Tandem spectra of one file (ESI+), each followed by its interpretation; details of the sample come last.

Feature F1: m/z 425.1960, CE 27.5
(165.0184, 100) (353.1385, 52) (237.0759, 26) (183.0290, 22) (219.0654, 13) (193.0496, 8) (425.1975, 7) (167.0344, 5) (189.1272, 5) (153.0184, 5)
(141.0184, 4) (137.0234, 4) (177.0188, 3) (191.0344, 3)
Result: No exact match. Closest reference: 5,7-dihydroxy-3-[4-hydroxy-3-(3-methylbut-2-enyl)phenyl]-6-(3-methylbut-2-enyl)-2,3-dihydrochromen-4-one, CC(C)=CCc1cc(C2COc3cc(O)c(CC=C(C)C)c(O)c3C2=O)ccc1O ([M+H]+ 409.2010), shifted by +15.9949 (+O). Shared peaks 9, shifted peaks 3. Likely C25H28O6, observed as [M+H]+. Treat the relationship as a lead only. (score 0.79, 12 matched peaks).
Peak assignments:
- 425.1975: C25H29O6+ precursor
- 353.1385: C21H21O5+
- 237.0759: C12H13O5+
- 219.0654: C12H11O4+
- 193.0496: C10H9O4+
- 189.1272: C13H17O+
- 183.0290: C8H7O5+
- 167.0344: C8H7O4+
- 165.0184: C8H5O4+
- 153.0184: C7H5O4+
- 137.0234: C7H5O3+

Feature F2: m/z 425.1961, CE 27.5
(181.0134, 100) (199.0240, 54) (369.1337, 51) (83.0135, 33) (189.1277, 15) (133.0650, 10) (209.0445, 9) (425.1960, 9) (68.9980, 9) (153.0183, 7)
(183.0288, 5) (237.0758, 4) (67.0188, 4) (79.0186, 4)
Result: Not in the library, but it fragments like Glabrol (CC(C)=CCc1cc(C2CC(=O)c3ccc(O)c(CC=C(C)C)c3O2)ccc1O) offset by +31.9898 = +O2. 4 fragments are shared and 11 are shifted. So [M+H]+ of C25H28O6. Probably two more oxygens; the site is not known. The formula is firmer than the structure.
Peak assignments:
- 425.1960: C25H29O6+ precursor
- 369.1337: C21H21O6+
- 237.0758: C12H13O5+
- 209.0445: C10H9O5+
- 199.0240: C8H7O6+
- 189.1277: C13H17O+
- 183.0288: C8H7O5+
- 181.0134: C8H5O5+
- 153.0183: C7H5O4+
- 133.0650: C9H9O+
- 83.0135: C4H3O2+

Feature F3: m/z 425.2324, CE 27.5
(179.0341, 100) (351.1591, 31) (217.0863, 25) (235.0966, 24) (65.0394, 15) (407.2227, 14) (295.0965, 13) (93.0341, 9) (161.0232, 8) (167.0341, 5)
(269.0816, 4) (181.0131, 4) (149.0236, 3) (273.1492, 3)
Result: Ion formula probably C26H33O5+.
Peak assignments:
- 407.2227: C26H31O4+
- 351.1591: C22H23O4+
- 295.0965: C18H15O4+
- 235.0966: C13H15O4+
- 217.0863: C13H13O3+
- 179.0341: C9H7O4+
- 167.0341: C8H7O4+
- 161.0232: C9H5O3+
- 93.0341: C6H5O+
- 65.0394: C5H5+

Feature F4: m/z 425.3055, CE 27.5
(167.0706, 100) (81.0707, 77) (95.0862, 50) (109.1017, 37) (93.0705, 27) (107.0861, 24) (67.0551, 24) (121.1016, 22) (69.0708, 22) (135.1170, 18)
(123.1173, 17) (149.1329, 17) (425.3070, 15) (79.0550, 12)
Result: Likely formula C28H40O3 ([M+H]+, ion C28H41O3+).
Peak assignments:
- 425.3070: C28H41O3+ precursor
- 167.0706: C9H11O3+
- 149.1329: C11H17+
- 135.1170: C10H15+
- 123.1173: C9H15+
- 121.1016: C9H13+
- 109.1017: C8H13+
- 107.0861: C8H11+
- 95.0862: C7H11+
- 93.0705: C7H9+
- 81.0707: C6H9+
- 79.0550: C6H7+
- 69.0708: C5H9+
- 67.0551: C5H7+
Structure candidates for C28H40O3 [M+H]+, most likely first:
- COC1=CC(=O)C(C)=C(CC=C(C)CCC=C(C)CCC=C(C)CCC=C(C)C)C1=O (0.45)
- COC1=CC(=O)C(CC=C(C)CCC=C(C)CCC=C(C)CCC=C(C)C)=C(C)C1=O (in silico) (0.03)
- something else (0.52)

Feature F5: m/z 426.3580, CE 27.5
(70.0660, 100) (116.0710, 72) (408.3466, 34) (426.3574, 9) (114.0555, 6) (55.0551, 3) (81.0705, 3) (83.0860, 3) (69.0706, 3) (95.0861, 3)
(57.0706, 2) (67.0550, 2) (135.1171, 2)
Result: Ion formula C25H48NO4+; adduct and structure open.
Peak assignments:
- 426.3574: C25H48NO4+ precursor
- 116.0710: C5H10NO2+
- 114.0555: C5H8NO2+
- 70.0660: C4H8N+

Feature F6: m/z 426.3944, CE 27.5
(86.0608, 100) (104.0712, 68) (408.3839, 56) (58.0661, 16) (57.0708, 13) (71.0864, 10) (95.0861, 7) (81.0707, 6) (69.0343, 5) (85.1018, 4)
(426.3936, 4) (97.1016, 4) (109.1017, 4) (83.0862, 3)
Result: Likely formula C26H51NO3 ([M+H]+, ion C26H52NO3+).
Peak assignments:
- 426.3936: C26H52NO3+ precursor
- 408.3839: C26H50NO2+
- 104.0712: C4H10NO2+
- 95.0861: C7H11+
- 86.0608: C4H8NO+
- 85.1018: C6H13+
- 81.0707: C6H9+
- 71.0864: C5H11+
- 69.0343: C4H5O+
- 58.0661: C3H8N+
- 57.0708: C4H9+

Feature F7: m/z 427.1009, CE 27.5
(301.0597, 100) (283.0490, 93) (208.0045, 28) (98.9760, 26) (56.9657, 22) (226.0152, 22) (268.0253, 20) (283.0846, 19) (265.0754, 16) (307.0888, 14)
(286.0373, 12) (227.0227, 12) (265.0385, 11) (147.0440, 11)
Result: No confident match or formula.

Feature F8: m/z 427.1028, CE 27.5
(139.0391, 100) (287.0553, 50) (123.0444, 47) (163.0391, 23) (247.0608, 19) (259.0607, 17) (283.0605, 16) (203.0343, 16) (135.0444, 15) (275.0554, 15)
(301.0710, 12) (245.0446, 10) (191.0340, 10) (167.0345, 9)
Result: Ion formula C22H19O9+; adduct and structure open.
Peak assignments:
- 301.0710: C16H13O6+
- 287.0553: C15H11O6+
- 283.0605: C16H11O5+
- 275.0554: C14H11O6+
- 259.0607: C14H11O5+
- 247.0608: C13H11O5+
- 245.0446: C13H9O5+
- 203.0343: C11H7O4+
- 191.0340: C10H7O4+
- 167.0345: C8H7O4+
- 163.0391: C9H7O3+
- 139.0391: C7H7O3+
- 135.0444: C8H7O2+
- 123.0444: C7H7O2+

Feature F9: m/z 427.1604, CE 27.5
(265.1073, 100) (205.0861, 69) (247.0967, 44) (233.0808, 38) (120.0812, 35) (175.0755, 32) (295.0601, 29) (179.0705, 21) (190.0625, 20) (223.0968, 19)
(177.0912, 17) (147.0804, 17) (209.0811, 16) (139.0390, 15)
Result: Ion C20H27O10+; neutral C20H26O10, RDBE 8; structure open.
Peak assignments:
- 295.0601: C17H11O5+
- 265.1073: C14H17O5+
- 247.0967: C14H15O4+
- 233.0808: C13H13O4+
- 223.0968: C12H15O4+
- 209.0811: C11H13O4+
- 205.0861: C12H13O3+
- 190.0625: C11H10O3+•
- 179.0705: C10H11O3+
- 177.0912: C11H13O2+
- 175.0755: C11H11O2+
- 147.0804: C10H11O+
- 139.0390: C7H7O3+

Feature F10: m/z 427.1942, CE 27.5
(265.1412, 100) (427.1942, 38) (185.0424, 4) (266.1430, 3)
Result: Likely formula C19H32O9 ([M+Na]+, ion C19H32NaO9+).
Peak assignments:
- 427.1942: C19H32NaO9+ precursor
- 265.1412: C13H22NaO4+
- 185.0424: C6H10NaO5+

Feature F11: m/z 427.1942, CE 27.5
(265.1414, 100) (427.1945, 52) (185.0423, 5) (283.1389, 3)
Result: Likely formula C19H32O9 ([M+Na]+, ion C19H32NaO9+).
Peak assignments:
- 427.1945: C19H32NaO9+ precursor
- 265.1414: C13H22NaO4+
- 185.0423: C6H10NaO5+

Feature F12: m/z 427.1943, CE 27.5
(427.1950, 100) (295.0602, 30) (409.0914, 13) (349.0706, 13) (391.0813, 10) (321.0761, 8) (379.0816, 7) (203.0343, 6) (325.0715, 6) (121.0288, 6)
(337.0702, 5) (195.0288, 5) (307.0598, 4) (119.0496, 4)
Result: Unassigned.

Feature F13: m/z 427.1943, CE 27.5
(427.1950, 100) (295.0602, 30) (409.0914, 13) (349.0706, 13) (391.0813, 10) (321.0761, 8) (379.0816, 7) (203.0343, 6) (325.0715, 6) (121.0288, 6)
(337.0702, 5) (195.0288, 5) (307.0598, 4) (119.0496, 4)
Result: Unassigned.

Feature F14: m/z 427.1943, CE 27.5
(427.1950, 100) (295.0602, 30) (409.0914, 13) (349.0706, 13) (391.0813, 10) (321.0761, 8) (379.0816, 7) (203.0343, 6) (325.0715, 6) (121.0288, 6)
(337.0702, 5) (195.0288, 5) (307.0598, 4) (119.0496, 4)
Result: No confident match or formula.

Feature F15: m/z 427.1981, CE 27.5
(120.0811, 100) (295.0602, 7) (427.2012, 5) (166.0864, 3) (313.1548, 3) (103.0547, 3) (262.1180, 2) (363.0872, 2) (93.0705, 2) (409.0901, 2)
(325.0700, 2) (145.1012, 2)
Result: Likely formula C22H26N4O5 ([M+H]+, ion C22H27N4O5+). Likely class: Polypeptides.
Peak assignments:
- 427.2012: C22H27N4O5+ precursor
- 295.0602: C17H11O5+
- 120.0811: C8H10N+
Structure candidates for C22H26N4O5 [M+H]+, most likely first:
- NCC(=O)NCC(=O)NC(Cc1ccccc1)C(=O)NC(Cc1ccccc1)C(=O)O (in silico) (0.17)
- something else (0.83)

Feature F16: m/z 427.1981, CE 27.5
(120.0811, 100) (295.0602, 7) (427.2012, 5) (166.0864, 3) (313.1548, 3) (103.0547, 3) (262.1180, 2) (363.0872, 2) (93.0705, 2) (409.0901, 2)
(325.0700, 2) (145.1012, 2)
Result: Likely formula C22H26N4O5 ([M+H]+, ion C22H27N4O5+).
Peak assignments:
- 427.2012: C22H27N4O5+ precursor
- 295.0602: C17H11O5+
- 120.0811: C8H10N+
Structure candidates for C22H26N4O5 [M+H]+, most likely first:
- NCC(=O)NCC(=O)NC(Cc1ccccc1)C(=O)NC(Cc1ccccc1)C(=O)O (in silico) (0.17)
- something else (0.83)

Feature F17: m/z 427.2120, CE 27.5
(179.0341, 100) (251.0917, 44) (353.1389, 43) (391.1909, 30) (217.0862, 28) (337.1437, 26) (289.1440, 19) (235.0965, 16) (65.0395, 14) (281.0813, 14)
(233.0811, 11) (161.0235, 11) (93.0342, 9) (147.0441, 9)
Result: Ion formula probably C25H31O6+.
Peak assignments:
- 391.1909: C25H27O4+
- 353.1389: C21H21O5+
- 337.1437: C21H21O4+
- 289.1440: C17H21O4+
- 281.0813: C17H13O4+
- 251.0917: C13H15O5+
- 235.0965: C13H15O4+
- 233.0811: C13H13O4+
- 217.0862: C13H13O3+
- 179.0341: C9H7O4+
- 161.0235: C9H5O3+
- 147.0441: C9H7O2+
- 93.0342: C6H5O+
- 65.0395: C5H5+

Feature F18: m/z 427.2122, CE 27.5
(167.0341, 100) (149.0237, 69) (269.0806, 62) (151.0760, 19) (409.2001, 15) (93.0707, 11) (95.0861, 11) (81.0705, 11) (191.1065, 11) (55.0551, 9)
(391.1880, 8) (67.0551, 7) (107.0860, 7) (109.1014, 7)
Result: Ion formula C25H31O6+; adduct and structure open.
Peak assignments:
- 269.0806: C16H13O4+
- 191.1065: C12H15O2+
- 167.0341: C8H7O4+
- 151.0760: C9H11O2+
- 149.0237: C8H5O3+
- 109.1014: C8H13+
- 107.0860: C8H11+
- 95.0861: C7H11+
- 93.0707: C7H9+
- 81.0705: C6H9+
- 67.0551: C5H7+
- 55.0551: C4H7+

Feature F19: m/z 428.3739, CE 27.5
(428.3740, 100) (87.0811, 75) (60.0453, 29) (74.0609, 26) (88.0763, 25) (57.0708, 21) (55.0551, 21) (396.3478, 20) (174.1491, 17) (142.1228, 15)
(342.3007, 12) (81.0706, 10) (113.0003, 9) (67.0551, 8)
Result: Ion formula C25H50NO4+; adduct and structure open.
Peak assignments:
- 428.3740: C25H50NO4+ precursor
- 396.3478: C24H46NO3+
- 342.3007: C20H40NO3+
- 174.1491: C9H20NO2+
- 142.1228: C8H16NO+
- 88.0763: C4H10NO+
- 87.0811: C5H11O+
- 81.0706: C6H9+
- 74.0609: C3H8NO+
- 67.0551: C5H7+
- 60.0453: C2H6NO+
- 57.0708: C4H9+
- 55.0551: C4H7+

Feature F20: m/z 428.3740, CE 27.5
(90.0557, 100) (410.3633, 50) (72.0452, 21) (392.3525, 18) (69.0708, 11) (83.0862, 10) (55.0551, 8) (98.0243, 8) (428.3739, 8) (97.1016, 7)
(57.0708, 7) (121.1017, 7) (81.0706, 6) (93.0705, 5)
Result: Ion formula C25H50NO4+; adduct and structure open.
Peak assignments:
- 428.3739: C25H50NO4+ precursor
- 410.3633: C25H48NO3+
- 392.3525: C25H46NO2+
- 121.1017: C9H13+
- 98.0243: C4H4NO2+
- 97.1016: C7H13+
- 93.0705: C7H9+
- 90.0557: C3H8NO2+
- 83.0862: C6H11+
- 81.0706: C6H9+
- 72.0452: C3H6NO+
- 69.0708: C5H9+
- 57.0708: C4H9+
- 55.0551: C4H7+

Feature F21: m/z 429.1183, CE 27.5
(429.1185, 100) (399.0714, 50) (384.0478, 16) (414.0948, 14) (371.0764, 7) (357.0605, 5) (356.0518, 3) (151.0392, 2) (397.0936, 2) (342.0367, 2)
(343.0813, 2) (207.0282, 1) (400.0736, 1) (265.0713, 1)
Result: Likely formula C22H20O9 ([M+H]+, ion C22H21O9+).
Peak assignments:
- 429.1185: C22H21O9+ precursor
- 414.0948: C21H18O9+•
- 399.0714: C20H15O9+
- 397.0936: C21H17O8+
- 371.0764: C19H15O8+
- 357.0605: C18H13O8+
- 151.0392: C8H7O3+

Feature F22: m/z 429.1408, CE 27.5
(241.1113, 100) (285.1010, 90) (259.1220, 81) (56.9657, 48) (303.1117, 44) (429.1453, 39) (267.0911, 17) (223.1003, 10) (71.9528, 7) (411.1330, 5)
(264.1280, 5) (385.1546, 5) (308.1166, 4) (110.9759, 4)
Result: No confident match or formula.

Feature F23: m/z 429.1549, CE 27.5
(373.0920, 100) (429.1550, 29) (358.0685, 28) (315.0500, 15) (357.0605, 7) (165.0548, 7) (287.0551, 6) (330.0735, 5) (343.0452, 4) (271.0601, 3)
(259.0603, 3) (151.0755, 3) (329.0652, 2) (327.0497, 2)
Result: Likely formula C23H24O8 ([M+H]+, ion C23H25O8+).
Peak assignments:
- 429.1550: C23H25O8+ precursor
- 373.0920: C19H17O8+
- 358.0685: C18H14O8+•
- 357.0605: C18H13O8+
- 315.0500: C16H11O7+
- 287.0551: C15H11O6+
- 165.0548: C9H9O3+

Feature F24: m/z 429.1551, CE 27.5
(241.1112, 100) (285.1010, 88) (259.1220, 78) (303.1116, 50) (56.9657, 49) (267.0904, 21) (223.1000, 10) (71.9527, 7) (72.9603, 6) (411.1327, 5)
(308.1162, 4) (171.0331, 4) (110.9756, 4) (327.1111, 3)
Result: No annotation.

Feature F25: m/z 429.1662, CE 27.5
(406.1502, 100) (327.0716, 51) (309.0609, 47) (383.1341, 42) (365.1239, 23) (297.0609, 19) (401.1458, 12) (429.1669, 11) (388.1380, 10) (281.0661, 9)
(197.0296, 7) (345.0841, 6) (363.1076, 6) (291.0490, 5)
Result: Unknown.

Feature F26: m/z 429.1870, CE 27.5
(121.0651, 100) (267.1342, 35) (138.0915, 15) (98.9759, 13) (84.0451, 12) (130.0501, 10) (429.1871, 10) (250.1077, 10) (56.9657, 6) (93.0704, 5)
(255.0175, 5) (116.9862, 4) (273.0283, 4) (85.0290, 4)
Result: Likely formula C19H28N2O9 ([M+H]+, ion C19H29N2O9+).
Peak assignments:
- 429.1871: C19H29N2O9+ precursor
- 267.1342: C13H19N2O4+
- 250.1077: C13H16NO4+
- 138.0915: C8H12NO+
- 130.0501: C5H8NO3+
- 121.0651: C8H9O+
- 93.0704: C7H9+
- 84.0451: C4H6NO+
Structure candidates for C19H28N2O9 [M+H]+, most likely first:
- NC(CCC(=O)NCCc1ccc(OC2OC(CO)C(O)C(O)C2O)cc1)C(=O)O (in silico) (0.18)
- NC(=O)CCC(NCCc1ccc(OC2OC(CO)C(O)C(O)C2O)cc1)C(=O)O (in silico) (0.04)
- something else (0.78)

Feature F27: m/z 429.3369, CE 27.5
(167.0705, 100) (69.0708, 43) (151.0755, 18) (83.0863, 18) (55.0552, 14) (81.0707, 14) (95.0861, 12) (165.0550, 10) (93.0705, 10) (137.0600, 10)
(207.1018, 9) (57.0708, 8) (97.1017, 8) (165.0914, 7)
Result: Ion formula C28H45O3+; adduct and structure open.
Peak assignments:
- 207.1018: C12H15O3+
- 167.0705: C9H11O3+
- 165.0914: C10H13O2+
- 165.0550: C9H9O3+
- 151.0755: C9H11O2+
- 137.0600: C8H9O2+
- 97.1017: C7H13+
- 95.0861: C7H11+
- 93.0705: C7H9+
- 83.0863: C6H11+
- 81.0707: C6H9+
- 69.0708: C5H9+
- 57.0708: C4H9+
- 55.0552: C4H7+

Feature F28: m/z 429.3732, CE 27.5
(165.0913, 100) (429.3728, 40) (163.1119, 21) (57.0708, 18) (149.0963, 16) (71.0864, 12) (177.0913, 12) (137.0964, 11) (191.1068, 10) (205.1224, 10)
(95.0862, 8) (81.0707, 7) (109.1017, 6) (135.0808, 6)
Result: Ion formula C29H49O2+; adduct and structure open.
Peak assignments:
- 429.3728: C29H49O2+ precursor
- 205.1224: C13H17O2+
- 191.1068: C12H15O2+
- 177.0913: C11H13O2+
- 165.0913: C10H13O2+
- 163.1119: C11H15O+
- 149.0963: C10H13O+
- 137.0964: C9H13O+
- 135.0808: C9H11O+
- 109.1017: C8H13+
- 95.0862: C7H11+
- 81.0707: C6H9+
- 71.0864: C5H11+
- 57.0708: C4H9+
Structure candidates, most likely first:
- Cc1c(C)c2c(c(C)c1O)C=CC(C)(CCCC(C)CCCC(C)CCCC(C)C)O2 as [M+H]+ (0.12)
- Tocopherylquinone, CC1=C(C)C(=O)C(CCC(C)(O)CCCC(C)CCCC(C)CCCC(C)C)=C(C)C1=O as [M+H-H2O]+ (0.09)
- Cc1c(C)c2c(c(C)c1O)CCC(C)(CCCC(C)CCCC(C)CCCC(C)(C)O)O2 as [M+H-H2O]+ (0.04)
- 13-hydroxy-alpha-tocopherol, Cc1c(C)c2c(c(C)c1O)CCC(C)(CCCC(C)CCCC(C)CCCC(C)CO)O2 as [M+H-H2O]+ (0.03)
- something else (0.72)

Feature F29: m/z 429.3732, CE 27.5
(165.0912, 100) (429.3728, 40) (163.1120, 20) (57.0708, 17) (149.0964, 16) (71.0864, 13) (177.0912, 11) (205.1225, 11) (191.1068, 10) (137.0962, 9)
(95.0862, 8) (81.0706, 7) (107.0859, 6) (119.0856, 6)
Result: Ion formula C29H49O2+; adduct and structure open.
Peak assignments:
- 429.3728: C29H49O2+ precursor
- 205.1225: C13H17O2+
- 191.1068: C12H15O2+
- 177.0912: C11H13O2+
- 165.0912: C10H13O2+
- 163.1120: C11H15O+
- 149.0964: C10H13O+
- 137.0962: C9H13O+
- 119.0856: C9H11+
- 107.0859: C8H11+
- 95.0862: C7H11+
- 81.0706: C6H9+
- 71.0864: C5H11+
- 57.0708: C4H9+
Structure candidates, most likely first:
- Cc1c(C)c2c(c(C)c1O)C=CC(C)(CCCC(C)CCCC(C)CCCC(C)C)O2 as [M+H]+ (0.12)
- Tocopherylquinone, CC1=C(C)C(=O)C(CCC(C)(O)CCCC(C)CCCC(C)CCCC(C)C)=C(C)C1=O as [M+H-H2O]+ (0.09)
- Cc1c(C)c2c(c(C)c1O)CCC(C)(CCCC(C)CCCC(C)CCCC(C)(C)O)O2 as [M+H-H2O]+ (0.04)
- 13-hydroxy-alpha-tocopherol, Cc1c(C)c2c(c(C)c1O)CCC(C)(CCCC(C)CCCC(C)CCCC(C)CO)O2 as [M+H-H2O]+ (0.03)
- something else (0.72)

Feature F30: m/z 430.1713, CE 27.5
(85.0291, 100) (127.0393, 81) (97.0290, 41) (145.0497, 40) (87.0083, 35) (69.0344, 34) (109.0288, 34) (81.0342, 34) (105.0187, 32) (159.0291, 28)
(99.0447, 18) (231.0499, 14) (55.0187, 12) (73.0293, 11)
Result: Likely formula C19H24O10 ([M+NH4]+, ion C19H28NO10+).
Peak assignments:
- 231.0499: C9H11O7+
- 159.0291: C6H7O5+
- 145.0497: C6H9O4+
- 127.0393: C6H7O3+
- 109.0288: C6H5O2+
- 105.0187: C3H5O4+
- 99.0447: C5H7O2+
- 97.0290: C5H5O2+
- 87.0083: C3H3O3+
- 85.0291: C4H5O2+
- 81.0342: C5H5O+
- 73.0293: C3H5O2+
- 69.0344: C4H5O+
- 55.0187: C3H3O+
Structure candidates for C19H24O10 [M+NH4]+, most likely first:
- C=CCc1ccc(OC2OC(COC(=O)CC(=O)O)C(O)C(O)C2O)c(OC)c1 (0.26)
- something else (0.74)

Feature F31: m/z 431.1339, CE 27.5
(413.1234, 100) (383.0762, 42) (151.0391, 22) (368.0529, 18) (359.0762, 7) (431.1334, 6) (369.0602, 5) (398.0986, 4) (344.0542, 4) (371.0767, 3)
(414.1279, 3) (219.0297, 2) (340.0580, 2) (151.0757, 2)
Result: Likely formula C22H22O9 ([M+H]+, ion C22H23O9+).
Peak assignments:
- 431.1334: C22H23O9+ precursor
- 413.1234: C22H21O8+
- 383.0762: C20H15O8+
- 369.0602: C19H13O8+
- 359.0762: C18H15O8+
- 151.0391: C8H7O3+

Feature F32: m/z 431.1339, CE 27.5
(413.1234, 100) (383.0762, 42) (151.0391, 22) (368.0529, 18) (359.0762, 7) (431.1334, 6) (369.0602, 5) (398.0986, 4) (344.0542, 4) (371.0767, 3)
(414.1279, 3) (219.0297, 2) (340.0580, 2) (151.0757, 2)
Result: Likely formula C22H22O9 ([M+H]+, ion C22H23O9+).
Peak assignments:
- 431.1334: C22H23O9+ precursor
- 413.1234: C22H21O8+
- 383.0762: C20H15O8+
- 369.0602: C19H13O8+
- 359.0762: C18H15O8+
- 151.0391: C8H7O3+

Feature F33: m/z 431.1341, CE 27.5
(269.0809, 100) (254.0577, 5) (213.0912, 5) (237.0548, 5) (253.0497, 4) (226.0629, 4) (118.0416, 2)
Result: Neutral formula C22H22O9 ([M+H]+); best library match Ononin, SMILES c1cc(-c2coc3cc(OC4OC(CO)C(O)C(O)C4O)ccc3c2=O)ccc1OC. A positional isomer or stereoisomer could give the same spectrum.
Peak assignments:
- 269.0809: C16H13O4+
- 253.0497: C15H9O4+
- 237.0548: C15H9O3+
- 213.0912: C14H13O2+

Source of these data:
Organism listed for the study: Rhynchosia volubilis
MS platform: Q Exactive
Study: Reference metabolome of Rhynchosia volubilis, several tissues, redundant spectra removed
